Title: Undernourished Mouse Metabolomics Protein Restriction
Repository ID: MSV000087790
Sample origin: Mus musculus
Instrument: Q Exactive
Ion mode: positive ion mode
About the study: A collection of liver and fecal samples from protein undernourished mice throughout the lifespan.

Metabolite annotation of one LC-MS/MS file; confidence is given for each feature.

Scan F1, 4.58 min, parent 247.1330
67.0544, 384;
81.0697, 395;
95.0854, 601 [C7H11+];
96.0848, 330;
109.0648, 441 [C7H9O+];
120.0468, 364;
123.0809, 399;
143.8190, 384;
149.0967, 465 [C10H13O+ (C5H6O2 lost)];
151.0753, 9999 [C9H11O2+ (C6H8O lost)];
159.0255, 358;
191.1060, 533 [C12H15O2+ (C3H4O lost)];
203.1068, 2995 [C13H15O2+ (C2H4O lost)];
205.1221, 580 [C13H17O2+ (C2H2O lost)];
229.1222, 4069 [C15H17O2+ (H2O lost)];
232.0913, 409;
247.1324, 4314 [precursor]
What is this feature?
The ion is C15H19O3+. Likely class: Benzopyrans.

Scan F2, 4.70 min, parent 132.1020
69.0699, 496 [C5H9+ (CH5NO2 lost)];
86.0963, 9999 [C5H12N+ (CH2O2 lost)];
88.0041, 1599;
89.0018, 1516;
97.0095, 775;
98.0070, 707;
115.9640, 309;
117.9591, 218
Identity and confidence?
Likely formula C6H13NO2 ([M+H]+, ion C6H14NO2+). Likely class: Carboxylic acids and derivatives.
Chance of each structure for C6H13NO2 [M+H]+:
- Leucine, CC(C)CC(N)C(=O)O, p=0.13
- Isoleucine, CCC(C)C(N)C(=O)O, p=0.06
- Norleucine, CCCCC(N)C(=O)O, p=0.04
- other, p=0.77

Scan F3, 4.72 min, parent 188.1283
55.0544, 306;
57.0700, 511 [C4H9+];
65.0824, 282;
67.0542, 919 [C5H7+];
69.0699, 568 [C5H9+];
76.0393, 6684 [C2H6NO2+];
79.0542, 370;
83.0853, 322;
85.1009, 790 [C6H13+];
88.0210, 396;
95.0854, 9999 [C7H11+ (C2H7NO3 lost)];
97.1011, 522 [C7H13+ (C2H5NO3 lost)];
107.0854, 487 [C8H11+ (CH7NO3 lost)];
113.0961, 1111 [C7H13O+ (C2H5NO2 lost)];
125.0962, 548 [C8H13O+ (CH5NO2 lost)];
135.0805, 382;
142.1223, 355;
170.1173, 1103 [C9H16NO2+ (H2O lost)]
What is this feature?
The ion is C9H18NO3+. Likely class: Carboxylic acids and derivatives.

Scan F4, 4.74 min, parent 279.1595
57.0701, 605 [C4H9+];
67.0543, 700 [C5H7+];
79.0542, 204 [C6H7+];
81.0699, 1142 [C6H9+];
93.0699, 208;
95.0852, 745 [C7H11+];
109.1012, 310 [C8H13+];
121.0284, 246 [C7H5O2+];
149.0231, 9999 [C8H5O3+];
165.0907, 1743
Annotation?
Level 3: C16H22O4 | [M+H]+ | Dibutyl phthalate or isomer | CCCCOC(=O)c1ccccc1C(=O)OCCCC. Belongs to Benzene and substituted derivatives.

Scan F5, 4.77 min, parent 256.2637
55.0544, 467 [C4H7+];
57.0701, 1394 [C4H9+];
71.0855, 644 [C5H11+];
74.0599, 340 [C3H8NO+];
83.0489, 2033 [C5H7O+];
88.0758, 1387 [C4H10NO+];
102.0917, 541 [C5H12NO+];
146.9546, 283;
153.1270, 616;
181.1220, 1409;
256.2630, 9999 [precursor]
Which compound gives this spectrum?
Likely formula C16H33NO ([M+H]+, ion C16H34NO+). Likely class: Fatty Acyls.
Chance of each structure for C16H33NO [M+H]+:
- Palmitamide, CCCCCCCCCCCCCCCC(N)=O, p=0.24
- other, p=0.76
